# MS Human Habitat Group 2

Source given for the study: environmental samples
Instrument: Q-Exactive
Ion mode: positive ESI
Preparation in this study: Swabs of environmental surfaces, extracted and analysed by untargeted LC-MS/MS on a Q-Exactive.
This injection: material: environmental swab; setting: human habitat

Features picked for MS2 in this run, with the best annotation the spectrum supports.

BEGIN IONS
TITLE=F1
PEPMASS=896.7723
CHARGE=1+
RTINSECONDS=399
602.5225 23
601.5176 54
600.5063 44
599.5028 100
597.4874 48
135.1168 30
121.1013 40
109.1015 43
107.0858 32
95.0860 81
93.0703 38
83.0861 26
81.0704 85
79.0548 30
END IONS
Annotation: Level 3: TG 54:6 | C57H98O6 | [M+NH4]+.
Fragment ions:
m/z 601.5176 C39H69O4+
m/z 599.5028 C39H67O4+
m/z 597.4874 C39H65O4+
m/z 135.1168 C10H15+
m/z 121.1013 C9H13+
m/z 109.1015 C8H13+
m/z 107.0858 C8H11+
m/z 95.0860 C7H11+
m/z 93.0703 C7H9+
m/z 83.0861 C6H11+
m/z 81.0704 C6H9+
m/z 79.0548 C6H7+

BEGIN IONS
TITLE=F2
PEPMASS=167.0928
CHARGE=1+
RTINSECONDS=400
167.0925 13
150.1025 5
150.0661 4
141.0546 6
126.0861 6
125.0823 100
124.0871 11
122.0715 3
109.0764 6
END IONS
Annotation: Composition C7H11N4O+; not identified further. Estimated probability 0.98.
Fragment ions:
m/z 167.0925 C7H11N4O+ (precursor)
m/z 125.0823 C5H9N4+ (loss of C2H2O)
m/z 124.0871 C6H10N3+ (loss of HNCO)
m/z 109.0764 C6H9N2+ (loss of CH2N2O)

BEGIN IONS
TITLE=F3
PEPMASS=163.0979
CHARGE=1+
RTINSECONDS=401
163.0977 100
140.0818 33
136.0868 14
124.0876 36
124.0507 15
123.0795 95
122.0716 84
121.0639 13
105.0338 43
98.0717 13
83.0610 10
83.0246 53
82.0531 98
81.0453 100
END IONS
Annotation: Composition C8H11N4+; not identified further. Estimated probability 1.00.
Fragment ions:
m/z 163.0977 C8H11N4+ (precursor)
m/z 136.0868 C7H10N3+ (loss of HCN)
m/z 124.0876 C6H10N3+ (loss of C2HN)
m/z 123.0795 C6H9N3+•
m/z 122.0716 C6H8N3+ (loss of C2H3N)
m/z 121.0639 C6H7N3+•
m/z 98.0717 C4H8N3+ (loss of C4H3N)
m/z 83.0610 C4H7N2+ (loss of C4H4N2)
m/z 81.0453 C4H5N2+ (loss of C4H6N2)

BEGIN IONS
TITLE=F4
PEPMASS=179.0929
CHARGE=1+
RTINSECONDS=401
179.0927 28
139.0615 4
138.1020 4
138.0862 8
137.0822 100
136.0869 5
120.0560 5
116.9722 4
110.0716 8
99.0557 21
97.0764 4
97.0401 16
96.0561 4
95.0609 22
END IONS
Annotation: Composition C8H11N4O+; not identified further. Estimated probability 0.96.
Fragment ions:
m/z 179.0927 C8H11N4O+ (precursor)
m/z 139.0615 C5H7N4O+ (loss of C3H4)
m/z 137.0822 C6H9N4+ (loss of C2H2O)
m/z 136.0869 C7H10N3+ (loss of HNCO)
m/z 120.0560 C6H6N3+ (loss of C2H5NO)
m/z 110.0716 C5H8N3+ (loss of C3H3NO)
m/z 99.0557 C4H7N2O+ (loss of C4H4N2)
m/z 97.0401 C4H5N2O+ (loss of C4H6N2)
m/z 96.0561 C4H6N3+ (loss of C4H5NO)
m/z 95.0609 C5H7N2+ (loss of C3H4N2O)

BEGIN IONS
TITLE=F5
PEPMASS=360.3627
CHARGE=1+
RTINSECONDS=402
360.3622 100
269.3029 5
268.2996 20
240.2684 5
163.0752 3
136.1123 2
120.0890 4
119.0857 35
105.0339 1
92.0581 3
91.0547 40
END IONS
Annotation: Composition C25H46N+; not identified further. Class: Benzene and substituted derivatives. Estimated probability 0.99.
Fragment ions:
m/z 360.3622 C25H46N+ (precursor)
m/z 268.2996 C18H38N+ (loss of C7H8)
m/z 240.2684 C16H34N+ (loss of C9H12)
m/z 119.0857 C9H11+
m/z 91.0547 C7H7+

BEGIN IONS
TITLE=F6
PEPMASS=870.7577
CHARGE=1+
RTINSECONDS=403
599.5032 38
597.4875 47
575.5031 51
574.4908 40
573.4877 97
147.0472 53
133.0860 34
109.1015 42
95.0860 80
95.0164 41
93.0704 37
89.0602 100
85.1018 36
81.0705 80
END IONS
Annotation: triacylglycerol; TG 52:5; C55H96O6; [M+NH4]+.
Fragment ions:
m/z 599.5032 C39H67O4+
m/z 597.4875 C39H65O4+
m/z 575.5031 C37H67O4+
m/z 573.4877 C37H65O4+
m/z 109.1015 C8H13+
m/z 95.0860 C7H11+
m/z 93.0704 C7H9+
m/z 85.1018 C6H13+
m/z 81.0705 C6H9+

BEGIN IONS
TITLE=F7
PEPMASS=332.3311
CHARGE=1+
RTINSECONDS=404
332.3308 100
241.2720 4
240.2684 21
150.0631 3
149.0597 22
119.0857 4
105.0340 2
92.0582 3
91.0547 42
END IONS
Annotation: Composition C23H42N+; not identified further. Estimated probability 1.00.
Fragment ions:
m/z 332.3308 C23H42N+ (precursor)
m/z 240.2684 C16H34N+ (loss of C7H8)
m/z 119.0857 C9H11+
m/z 91.0547 C7H7+

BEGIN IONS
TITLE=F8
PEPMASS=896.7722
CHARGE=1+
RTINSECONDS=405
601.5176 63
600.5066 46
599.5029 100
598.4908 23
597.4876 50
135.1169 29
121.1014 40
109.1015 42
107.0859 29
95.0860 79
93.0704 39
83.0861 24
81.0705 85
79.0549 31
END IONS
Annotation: Level 3: TG 54:6 | C57H98O6 | [M+NH4]+.
Fragment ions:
m/z 601.5176 C39H69O4+
m/z 599.5029 C39H67O4+
m/z 597.4876 C39H65O4+
m/z 135.1169 C10H15+
m/z 121.1014 C9H13+
m/z 109.1015 C8H13+
m/z 107.0859 C8H11+
m/z 95.0860 C7H11+
m/z 93.0704 C7H9+
m/z 83.0861 C6H11+
m/z 81.0705 C6H9+
m/z 79.0549 C6H7+
